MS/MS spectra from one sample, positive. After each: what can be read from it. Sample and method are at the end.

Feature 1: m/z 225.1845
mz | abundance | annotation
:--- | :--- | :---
197.190 | 1.000 | C13H25O+
95.085 | 0.604 | C7H11+
161.969 | 0.479 | 
81.070 | 0.439 | C6H9+
71.049 | 0.393 | C4H7O+
207.138 | 0.379 | 
109.101 | 0.358 | C8H13+
69.070 | 0.249 | C5H9+
71.086 | 0.247 | C5H11+
67.054 | 0.225 | C5H7+
Annotation: Composition C14H25O2+; not identified further. Confidence 1.00. RT 6.4 min.

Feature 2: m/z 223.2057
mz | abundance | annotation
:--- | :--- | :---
223.205 | 1.000 | C15H27O+ (precursor)
155.143 | 0.630 | C10H19O+
57.070 | 0.367 | C4H9+
95.085 | 0.360 | C7H11+
81.070 | 0.351 | C6H9+
67.054 | 0.169 | C5H7+
121.101 | 0.156 | C9H13+
127.112 | 0.152 | C8H15O+
57.034 | 0.145 | C3H5O+
109.101 | 0.140 | C8H13+
Annotation: Composition C15H27O+; not identified further. Confidence 1.00. RT 6.4 min.

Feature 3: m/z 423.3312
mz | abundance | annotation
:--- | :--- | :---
89.060 | 1.000 | C4H9O2+
133.086 | 0.417 | C6H13O3+
71.086 | 0.262 | C5H11+
85.101 | 0.255 | C6H13+
57.070 | 0.217 | C4H9+
177.112 | 0.115 | C8H17O4+
283.175 | 0.066 | C12H27O7+
73.065 | 0.053 | C4H9O+
83.085 | 0.035 | 
130.086 | 0.035 | 
Annotation: Composition C22H47O7+; not identified further. Confidence 1.00. RT 6.5 min.

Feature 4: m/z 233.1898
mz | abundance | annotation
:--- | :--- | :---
233.190 | 1.000 | C16H25O+ (precursor)
215.179 | 0.495 | C16H23+
121.101 | 0.245 | C9H13+
135.117 | 0.161 | C10H15+
95.085 | 0.136 | C7H11+
81.070 | 0.128 | C6H9+
133.101 | 0.122 | C10H13+
109.101 | 0.109 | C8H13+
67.054 | 0.102 | C5H7+
205.195 | 0.100 | C15H25+
Annotation: Composition C16H25O+; not identified further. May be an in-source fragment. Confidence 1.00. RT 6.6 min.

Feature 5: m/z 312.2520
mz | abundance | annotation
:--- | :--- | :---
312.253 | 1.000 | C18H34NO3+ (precursor)
270.242 | 0.593 | C16H32NO2+
252.232 | 0.258 | C16H30NO+
60.045 | 0.237 | C2H6NO+
95.085 | 0.139 | C7H11+
67.054 | 0.139 | C5H7+
83.085 | 0.117 | C6H11+
69.070 | 0.110 | C5H9+
81.070 | 0.102 | C6H9+
235.205 | 0.096 | C16H27O+
Annotation: Composition C18H34NO3+; not identified further. Confidence 0.99. RT 6.8 min.

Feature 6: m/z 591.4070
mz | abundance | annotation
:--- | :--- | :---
591.408 | 1.000 | C29H60NaO10+ (precursor)
89.060 | 0.152 | C4H9O2+
133.086 | 0.084 | C6H13O3+
495.389 | 0.041 | C26H55O8+
71.086 | 0.039 | C5H11+
57.070 | 0.034 | C4H9+
177.112 | 0.030 | C8H17O4+
85.101 | 0.022 | C6H13+
87.044 | 0.019 | C4H7O2+
512.415 | 0.019 | 
Annotation: Ion C29H60NaO10+, likely [M+Na]+ of C29H60O10; structure open. Another ion of the same compound would help confirm this. Confidence 0.91. RT 6.8 min.

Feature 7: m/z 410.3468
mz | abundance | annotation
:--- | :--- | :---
71.086 | 1.000 | C5H11+
57.070 | 0.657 | C4H9+
89.060 | 0.469 | 
59.049 | 0.392 | C3H7O+
229.216 | 0.199 | 
133.086 | 0.180 | 
393.321 | 0.161 | C21H45O6+
171.174 | 0.151 | C11H23O+
117.091 | 0.119 | C6H13O2+
239.148 | 0.106 | C10H23O6+
Annotation: Ion C21H48NO6+, likely [M+NH4]+ of C21H44O6; structure open. Class: Organooxygen compounds. Confidence 0.96. RT 6.8 min.
Candidates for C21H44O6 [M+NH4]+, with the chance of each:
  0.11 CCCCCCCCOCC(C)OCC(C)OCC(C)OCCOCCO (in silico)
  0.89 not listed

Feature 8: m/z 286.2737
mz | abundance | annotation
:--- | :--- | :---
76.076 | 1.000 | C3H10NO+
58.065 | 0.774 | C3H8N+
286.274 | 0.266 | C17H36NO2+ (precursor)
113.060 | 0.244 | 
268.263 | 0.173 | C17H34NO+
57.070 | 0.104 | C4H9+
95.085 | 0.086 | C7H11+
71.086 | 0.082 | C5H11+
81.070 | 0.062 | C6H9+
69.070 | 0.056 | C5H9+
Annotation: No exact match. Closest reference: Lauric isopropanolamide, CCCCCCCCCCCC(=O)NCC(C)O ([M+H]+ 258.2428), shifted by +28.0313 (+C2H4). Formula C17H35NO2, [M+H]+. Most simply C2H4 more (chain two carbons longer, or two methyls), position undetermined. Treat the relationship as a lead only. RT 6.9 min.

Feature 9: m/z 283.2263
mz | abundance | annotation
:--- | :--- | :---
95.085 | 1.000 | C7H11+
121.101 | 0.846 | C9H13+
81.070 | 0.761 | C6H9+
219.211 | 0.734 | C16H27+
135.117 | 0.705 | C10H15+
93.070 | 0.544 | C7H9+
109.101 | 0.544 | C8H13+
83.085 | 0.538 | C6H11+
69.070 | 0.472 | C5H9+
229.195 | 0.454 | C17H25+
Annotation: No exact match. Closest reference: 8-hydroxy-8-(3-octyloxiran-2-yl)octanoic acid, CCCCCCCCC1OC1C(O)CCCCCCC(=O)O ([M+H-H2O]+ 297.2424), shifted by -14.0157 (-CH2). Ion formula C17H31O3+. The formula is firmer than the structure. RT 6.9 min.

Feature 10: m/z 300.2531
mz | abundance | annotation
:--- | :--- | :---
76.039 | 1.000 | C2H6NO2+
90.055 | 0.957 | 
95.085 | 0.288 | C7H11+
57.070 | 0.210 | C4H9+
81.070 | 0.202 | C6H9+
109.101 | 0.194 | C8H13+
71.086 | 0.161 | C5H11+
69.070 | 0.158 | C5H9+
83.085 | 0.122 | C6H11+
85.101 | 0.110 | C6H13+
Annotation: Level 3: C17H33NO3 | [M+H]+ | Gly-C15:0 or isomer | CCCCCCCCCCCCCCC(=O)NCC(=O)O The spectrum does not separate it from Ala-C14:0. RT 7.0 min.

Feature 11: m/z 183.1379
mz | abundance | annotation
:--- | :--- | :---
183.138 | 1.000 | C11H19O2+ (precursor)
71.013 | 0.380 | C3H3O2+
113.060 | 0.165 | C6H9O2+
95.085 | 0.113 | C7H11+
99.044 | 0.106 | C5H7O2+
81.070 | 0.105 | C6H9+
123.044 | 0.094 | 
57.070 | 0.087 | C4H9+
95.049 | 0.068 | C6H7O+
55.054 | 0.067 | C4H7+
Annotation: Composition C11H19O2+; not identified further. Confidence 1.00. RT 7.0 min.

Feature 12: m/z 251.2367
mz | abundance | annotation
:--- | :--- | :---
251.237 | 1.000 | C17H31O+ (precursor)
169.158 | 0.666 | C11H21O+
95.085 | 0.524 | C7H11+
81.070 | 0.308 | C6H9+
109.101 | 0.241 | C8H13+
69.070 | 0.184 | C5H9+
67.054 | 0.167 | C5H7+
57.070 | 0.160 | C4H9+
71.086 | 0.155 | C5H11+
57.034 | 0.141 | C3H5O+
Annotation: Composition C17H31O+; not identified further. Class: Organooxygen compounds. Confidence 1.00. RT 7.1 min.

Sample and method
Acquired on: Q Exactive
This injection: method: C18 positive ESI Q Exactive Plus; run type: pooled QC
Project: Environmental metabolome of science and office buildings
